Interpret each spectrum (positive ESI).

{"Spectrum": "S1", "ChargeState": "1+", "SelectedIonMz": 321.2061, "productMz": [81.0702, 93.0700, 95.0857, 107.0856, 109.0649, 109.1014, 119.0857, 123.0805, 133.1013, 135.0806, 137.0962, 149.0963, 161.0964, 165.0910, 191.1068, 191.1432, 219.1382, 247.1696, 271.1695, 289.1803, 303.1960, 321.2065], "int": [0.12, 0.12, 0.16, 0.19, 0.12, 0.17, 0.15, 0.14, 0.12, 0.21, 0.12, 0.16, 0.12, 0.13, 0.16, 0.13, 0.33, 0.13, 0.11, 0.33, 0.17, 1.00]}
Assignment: The ion is C19H29O4+. Estimated probability 1.00. Retention 10.0 min.
Annotated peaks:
- 321.2065 precursor
- 303.1960 C19H27O3+
- 289.1803 C18H25O3+
- 271.1695 C18H23O2+
- 247.1696 C16H23O2+
- 219.1382 C14H19O2+
- 191.1432 C13H19O+
- 191.1068 C12H15O2+
- 165.0910 C10H13O2+
- 161.0964 C11H13O+
- 149.0963 C10H13O+
- 137.0962 C9H13O+
- 135.0806 C9H11O+
- 123.0805 C8H11O+
- 119.0857 C9H11+
- 109.1014 C8H13+
- 109.0649 C7H9O+
- 107.0856 C8H11+
- 95.0857 C7H11+
- 93.0700 C7H9+
- 81.0702 C6H9+

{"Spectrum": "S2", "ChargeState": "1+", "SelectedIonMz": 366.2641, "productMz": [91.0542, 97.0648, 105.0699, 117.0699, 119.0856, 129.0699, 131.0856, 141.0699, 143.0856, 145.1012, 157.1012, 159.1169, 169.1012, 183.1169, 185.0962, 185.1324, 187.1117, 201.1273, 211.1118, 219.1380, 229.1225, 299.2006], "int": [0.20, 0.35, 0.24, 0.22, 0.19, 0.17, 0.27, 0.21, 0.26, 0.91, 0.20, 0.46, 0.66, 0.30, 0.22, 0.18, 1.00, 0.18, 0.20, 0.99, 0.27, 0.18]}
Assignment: The ion is C21H36NO4+. Estimated probability 0.98. Retention 10.0 min.
Annotated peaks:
- 299.2006 C20H27O2+
- 219.1380 C14H19O2+
- 201.1273 C14H17O+
- 187.1117 C13H15O+
- 185.1324 C14H17+
- 185.0962 C13H13O+
- 183.1169 C14H15+
- 169.1012 C13H13+
- 159.1169 C12H15+
- 157.1012 C12H13+
- 143.0856 C11H11+
- 141.0699 C11H9+
- 131.0856 C10H11+
- 129.0699 C10H9+
- 119.0856 C9H11+
- 117.0699 C9H9+
- 105.0699 C8H9+
- 97.0648 C6H9O+
- 91.0542 C7H7+

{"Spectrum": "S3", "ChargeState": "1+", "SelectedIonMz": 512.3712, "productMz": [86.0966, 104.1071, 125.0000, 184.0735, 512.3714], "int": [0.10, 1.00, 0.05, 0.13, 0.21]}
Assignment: The ion is C25H55NO7P+. Likely class: Glycerophospholipids. Estimated probability 0.99. Retention 10.0 min.
Annotated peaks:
- 512.3714 precursor
- 184.0735 C5H15NO4P+
- 125.0000 C2H6O4P+
- 104.1071 C5H14NO+
- 86.0966 C5H12N+

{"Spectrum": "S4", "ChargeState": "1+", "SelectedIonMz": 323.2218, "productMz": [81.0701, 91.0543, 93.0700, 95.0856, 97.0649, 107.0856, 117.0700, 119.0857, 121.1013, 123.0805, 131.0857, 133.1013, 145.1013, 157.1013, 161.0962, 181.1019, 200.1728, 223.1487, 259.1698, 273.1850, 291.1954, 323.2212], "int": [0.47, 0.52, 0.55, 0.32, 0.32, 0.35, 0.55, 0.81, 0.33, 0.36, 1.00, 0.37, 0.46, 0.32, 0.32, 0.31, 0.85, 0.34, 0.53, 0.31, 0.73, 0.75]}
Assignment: The ion is C19H31O4+. Estimated probability 1.00. Retention 9.9 min.
Annotated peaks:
- 323.2212 precursor
- 291.1954 C18H27O3+
- 273.1850 C18H25O2+
- 259.1698 C17H23O2+
- 223.1487 C17H19+
- 161.0962 C11H13O+
- 157.1013 C12H13+
- 131.0857 C10H11+
- 123.0805 C8H11O+
- 119.0857 C9H11+
- 117.0700 C9H9+
- 107.0856 C8H11+
- 97.0649 C6H9O+
- 95.0856 C7H11+
- 93.0700 C7H9+
- 91.0543 C7H7+
- 81.0701 C6H9+
Ranked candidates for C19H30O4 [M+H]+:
- 12% COC(=O)CCCC=CCC=CCC=CCCCCC(=O)OC (in silico)
- 7% methyl 16-methoxy-9-oxoheptadeca-10,12,14-trienoate, COC(=O)CCCCCCCC(=O)C=CC=CC=CC(C)OC
- 81% other

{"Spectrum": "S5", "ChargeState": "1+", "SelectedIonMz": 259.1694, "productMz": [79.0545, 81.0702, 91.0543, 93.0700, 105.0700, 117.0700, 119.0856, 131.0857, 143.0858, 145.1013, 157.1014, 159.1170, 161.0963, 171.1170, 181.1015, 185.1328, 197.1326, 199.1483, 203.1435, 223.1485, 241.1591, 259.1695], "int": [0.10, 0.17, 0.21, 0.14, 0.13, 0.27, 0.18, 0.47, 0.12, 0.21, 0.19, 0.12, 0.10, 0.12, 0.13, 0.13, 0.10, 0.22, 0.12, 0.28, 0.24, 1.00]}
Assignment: The ion is C17H23O2+. Estimated probability 1.00. Possibly an in-source product of S4. Retention 9.9 min.
Annotated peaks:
- 259.1695 precursor
- 241.1591 C17H21O+
- 223.1485 C17H19+
- 203.1435 C14H19O+
- 199.1483 C15H19+
- 197.1326 C15H17+
- 185.1328 C14H17+
- 181.1015 C14H13+
- 171.1170 C13H15+
- 161.0963 C11H13O+
- 159.1170 C12H15+
- 157.1014 C12H13+
- 143.0858 C11H11+
- 131.0857 C10H11+
- 119.0856 C9H11+
- 117.0700 C9H9+
- 105.0700 C8H9+
- 93.0700 C7H9+
- 91.0543 C7H7+
- 81.0702 C6H9+
- 79.0545 C6H7+

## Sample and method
Source given for the study: Ocean Environmental Samples
MS platform: Q Exactive
Study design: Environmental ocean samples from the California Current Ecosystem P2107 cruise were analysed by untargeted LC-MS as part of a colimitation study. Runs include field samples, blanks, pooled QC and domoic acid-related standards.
Method: Q Exactive
Study: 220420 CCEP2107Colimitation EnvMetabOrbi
Tags: Ocean
Repository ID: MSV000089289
